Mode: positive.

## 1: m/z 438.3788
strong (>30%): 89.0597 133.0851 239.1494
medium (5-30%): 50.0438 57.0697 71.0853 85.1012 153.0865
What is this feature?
Ion C23H52NO6+, likely [M+NH4]+ of C23H48O6; structure open. Likely class: Organooxygen compounds. Retention time: 196 s. Energy setting: 30.
Candidates for C23H48O6 [M+NH4]+, with the chance of each: 2-[2-[2-[2-(2-tridecoxyethoxy)ethoxy]ethoxy]ethoxy]ethanol, CCCCCCCCCCCCCOCCOCCOCCOCCOCCO: 30% | other: 70%
Assigned peaks: m/z 239.1494 C10H23O6+ | m/z 85.1012 C6H13+ | m/z 71.0853 C5H11+ | m/z 57.0697 C4H9+

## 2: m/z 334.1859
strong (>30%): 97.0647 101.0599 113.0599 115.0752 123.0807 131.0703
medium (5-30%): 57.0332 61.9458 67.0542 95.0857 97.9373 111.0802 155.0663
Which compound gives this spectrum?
The ion is C15H28NO7+. Retention time: 196 s. Energy setting: 30.
Assigned peaks: m/z 131.0703 C6H11O3+ | m/z 123.0807 C8H11O+ | m/z 115.0752 C6H11O2+ | m/z 113.0599 C6H9O2+ | m/z 111.0802 C7H11O+ | m/z 101.0599 C5H9O2+ | m/z 97.0647 C6H9O+ | m/z 95.0857 C7H11+ | m/z 67.0542 C5H7+ | m/z 57.0332 C3H5O+

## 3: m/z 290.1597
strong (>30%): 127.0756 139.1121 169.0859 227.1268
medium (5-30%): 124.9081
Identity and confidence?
The ion is C13H24NO6+. Retention time: 196 s. Energy setting: 30.
Assigned peaks: m/z 227.1268 C12H19O4+ | m/z 169.0859 C9H13O3+ | m/z 139.1121 C9H15O+ | m/z 127.0756 C7H11O2+

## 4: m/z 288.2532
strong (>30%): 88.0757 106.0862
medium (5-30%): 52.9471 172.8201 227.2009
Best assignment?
[M+H]+ of C16H33NO3: Lauryl diethanolamide, CCCCCCCCCCCC(=O)N(CCO)CCO, or an isomer much like it. Likely class: Fatty Acyls. Retention time: 196 s. Energy setting: 30.
Candidates for C16H33NO3 [M+H]+, with the chance of each: Lauryl diethanolamide, CCCCCCCCCCCC(=O)N(CCO)CCO: 16% | other: 84%
Assigned peaks: m/z 227.2009 C14H27O2+ | m/z 106.0862 C4H12NO2+ | m/z 88.0757 C4H10NO+

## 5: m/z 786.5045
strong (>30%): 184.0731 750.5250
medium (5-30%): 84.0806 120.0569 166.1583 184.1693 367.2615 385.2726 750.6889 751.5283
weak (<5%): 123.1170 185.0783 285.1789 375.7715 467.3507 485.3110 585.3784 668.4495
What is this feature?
Formula only (level 4): ion C45H73NO8P+; adduct uncertain. Retention time: 196 s. Energy setting: 30.
Assigned peaks: m/z 467.3507 C31H47O3+ | m/z 385.2726 C25H37O3+ | m/z 367.2615 C25H35O2+ | m/z 184.1693 C11H22NO+ | m/z 184.0731 C5H15NO4P+ | m/z 166.1583 C11H20N+ | m/z 123.1170 C9H15+ | m/z 84.0806 C5H10N+

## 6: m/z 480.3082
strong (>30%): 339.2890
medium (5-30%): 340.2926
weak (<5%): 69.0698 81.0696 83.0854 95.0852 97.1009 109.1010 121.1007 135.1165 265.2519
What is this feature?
[M+H]+ of LPE 18:1, C23H46NO7P (rule-based lipid annotation). Retention time: 197 s. Energy setting: 30.
Assigned peaks: m/z 339.2890 C21H39O3+

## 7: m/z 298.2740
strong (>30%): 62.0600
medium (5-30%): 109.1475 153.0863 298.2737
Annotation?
The ion is C18H36NO2+. Retention time: 197 s. Energy setting: 30.
Assigned peaks: m/z 298.2737 precursor | m/z 62.0600 C2H8NO+

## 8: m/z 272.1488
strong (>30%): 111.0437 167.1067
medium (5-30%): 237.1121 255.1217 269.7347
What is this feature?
The ion is C13H22NO5+. Retention time: 198 s. Energy setting: 30.
Assigned peaks: m/z 255.1217 C13H19O5+ | m/z 237.1121 C13H17O4+ | m/z 167.1067 C10H15O2+ | m/z 111.0437 C6H7O2+

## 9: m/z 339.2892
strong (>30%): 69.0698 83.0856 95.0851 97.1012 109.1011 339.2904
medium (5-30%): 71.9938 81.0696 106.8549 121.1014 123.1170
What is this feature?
The ion is C21H39O3+. May be an in-source fragment. Retention time: 199 s. Energy setting: 30.
Assigned peaks: m/z 339.2904 precursor | m/z 123.1170 C9H15+ | m/z 121.1014 C9H13+ | m/z 109.1011 C8H13+ | m/z 97.1012 C7H13+ | m/z 95.0851 C7H11+ | m/z 83.0856 C6H11+ | m/z 81.0696 C6H9+ | m/z 69.0698 C5H9+

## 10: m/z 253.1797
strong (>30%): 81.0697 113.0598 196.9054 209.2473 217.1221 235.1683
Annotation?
The ion is C15H25O3+. Retention time: 199 s. Energy setting: 30.
Candidates for C15H24O3 [M+H]+, with the chance of each: Apotrichodiol, CC1=CC2OC3(CO)CC(O)CC3(C)C2(C)CC1: 22% | 2-Deoxy-11-epi-3a-hydroxysambucoin, CC1=CC2OCC3(O)CC(O)CC3(C)C2(C)CC1: 12% | other: 66%
Assigned peaks: m/z 235.1683 C15H23O2+ | m/z 113.0598 C6H9O2+ | m/z 81.0697 C6H9+

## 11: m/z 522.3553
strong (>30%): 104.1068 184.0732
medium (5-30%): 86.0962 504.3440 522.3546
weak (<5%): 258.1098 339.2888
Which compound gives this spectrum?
[M+H]+ of LPC 18:1, C26H52NO7P (rule-based lipid annotation). Retention time: 200 s. Energy setting: 30.
Assigned peaks: m/z 522.3546 precursor | m/z 504.3440 C26H51NO6P+ | m/z 184.0732 C5H15NO4P+ | m/z 104.1068 C5H14NO+ | m/z 86.0962 C5H12N+

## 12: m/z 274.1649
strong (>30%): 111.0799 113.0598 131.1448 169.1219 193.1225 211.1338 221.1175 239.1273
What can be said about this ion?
Ion C13H24NO5+, likely [M+NH4]+ of C13H20O5; structure open. Retention time: 201 s. Energy setting: 30.
Assigned peaks: m/z 239.1273 C13H19O4+ | m/z 221.1175 C13H17O3+ | m/z 193.1225 C12H17O2+ | m/z 169.1219 C10H17O2+ | m/z 113.0598 C6H9O2+ | m/z 111.0799 C7H11O+

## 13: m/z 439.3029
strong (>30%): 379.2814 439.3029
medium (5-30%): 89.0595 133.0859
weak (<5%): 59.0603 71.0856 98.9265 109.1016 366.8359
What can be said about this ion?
Ion C23H44NaO6+, likely [M+Na]+ of C23H44O6; structure open. Retention time: 202 s. Energy setting: 30.
Assigned peaks: m/z 439.3029 precursor | m/z 379.2814 C21H40NaO4+ | m/z 109.1016 C8H13+ | m/z 71.0856 C5H11+

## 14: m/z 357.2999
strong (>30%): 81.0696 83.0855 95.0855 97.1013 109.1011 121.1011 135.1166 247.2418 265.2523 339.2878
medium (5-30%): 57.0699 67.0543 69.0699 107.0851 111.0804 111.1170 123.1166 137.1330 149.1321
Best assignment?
[M+H]+ of MG 18:1, C21H40O4; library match, given at the level the spectrum supports. Retention time: 202 s. Energy setting: 30.
Assigned peaks: m/z 339.2878 C21H39O3+ | m/z 265.2523 C18H33O+ | m/z 247.2418 C18H31+ | m/z 149.1321 C11H17+ | m/z 137.1330 C10H17+ | m/z 135.1166 C10H15+ | m/z 123.1166 C9H15+ | m/z 121.1011 C9H13+ | m/z 111.1170 C8H15+ | m/z 111.0804 C7H11O+ | m/z 109.1011 C8H13+ | m/z 107.0851 C8H11+ | m/z 97.1013 C7H13+ | m/z 95.0855 C7H11+ | m/z 83.0855 C6H11+ | m/z 81.0696 C6H9+

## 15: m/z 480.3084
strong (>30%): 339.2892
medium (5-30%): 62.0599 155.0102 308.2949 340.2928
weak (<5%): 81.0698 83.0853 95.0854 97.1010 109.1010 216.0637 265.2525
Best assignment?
lysophosphatidylethanolamine; LPE 18:1; C23H46NO7P; [M+H]+. Retention time: 203 s. Energy setting: 30.
Assigned peaks: m/z 339.2892 C21H39O3+ | m/z 308.2949 C20H38NO+ | m/z 155.0102 C3H8O5P+ | m/z 95.0854 C7H11+ | m/z 62.0599 C2H8NO+

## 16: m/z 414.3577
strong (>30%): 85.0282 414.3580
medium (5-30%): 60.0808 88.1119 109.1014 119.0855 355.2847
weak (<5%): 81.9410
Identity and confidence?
CAR 17:0, C24H47NO4, [M+H]+; acylcarnitine by its class-specific fragments. Branching and the place of the chain on the backbone are not determined. Retention time: 203 s. Energy setting: 30.
Assigned peaks: m/z 414.3580 precursor | m/z 119.0855 C9H11+ | m/z 109.1014 C8H13+ | m/z 88.1119 C5H14N+ | m/z 85.0282 C4H5O2+ | m/z 60.0808 C3H10N+

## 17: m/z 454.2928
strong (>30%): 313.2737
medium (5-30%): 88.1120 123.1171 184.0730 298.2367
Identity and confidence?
The ion is C21H45NO7P+. Likely class: Glycerophospholipids. Retention time: 203 s. Energy setting: 30.
Assigned peaks: m/z 313.2737 C19H37O3+ | m/z 298.2367 C17H32NO3+ | m/z 184.0730 C5H15NO4P+ | m/z 123.1171 C9H15+ | m/z 88.1120 C5H14N+

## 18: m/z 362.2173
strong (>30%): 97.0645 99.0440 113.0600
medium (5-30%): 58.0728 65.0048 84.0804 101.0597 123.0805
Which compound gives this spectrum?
The ion is C17H32NO7+. Retention time: 203 s. Energy setting: 30.
Assigned peaks: m/z 123.0805 C8H11O+ | m/z 113.0600 C6H9O2+ | m/z 101.0597 C5H9O2+ | m/z 99.0440 C5H7O2+ | m/z 97.0645 C6H9O+

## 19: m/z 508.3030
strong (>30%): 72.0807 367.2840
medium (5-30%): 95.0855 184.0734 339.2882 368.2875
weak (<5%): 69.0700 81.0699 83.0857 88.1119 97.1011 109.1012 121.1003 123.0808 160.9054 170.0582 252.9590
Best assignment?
The ion is C24H47NO8P+. Likely class: Glycerophospholipids. Retention time: 204 s. Energy setting: 30.
Assigned peaks: m/z 367.2840 C22H39O4+ | m/z 339.2882 C21H39O3+ | m/z 184.0734 C5H15NO4P+ | m/z 109.1012 C8H13+ | m/z 95.0855 C7H11+ | m/z 81.0699 C6H9+ | m/z 72.0807 C4H10N+

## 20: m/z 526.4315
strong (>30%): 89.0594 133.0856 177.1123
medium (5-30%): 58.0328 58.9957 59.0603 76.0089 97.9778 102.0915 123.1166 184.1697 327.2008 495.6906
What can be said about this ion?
The ion is C27H60NO8+. Likely class: Organooxygen compounds. Retention time: 204 s. Energy setting: 30.
Assigned peaks: m/z 327.2008 C14H31O8+ | m/z 184.1697 C11H22NO+ | m/z 123.1166 C9H15+

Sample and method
Species: Caenorhabditis elegans
Mass spectrometer: Thermo Orbitrap ID-X Tribrid
Study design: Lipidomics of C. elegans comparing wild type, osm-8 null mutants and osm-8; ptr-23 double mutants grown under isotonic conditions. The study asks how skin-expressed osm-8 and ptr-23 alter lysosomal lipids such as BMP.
Run details: genotype: osm-8(dr170) ptr-23(dr180) double mutant; medium: NGM plates with OP50, 51 mM NaCl; method: positive mode lipidomics, C18; time: day 1 adult; material: whole worms (day 1 adults)
Study: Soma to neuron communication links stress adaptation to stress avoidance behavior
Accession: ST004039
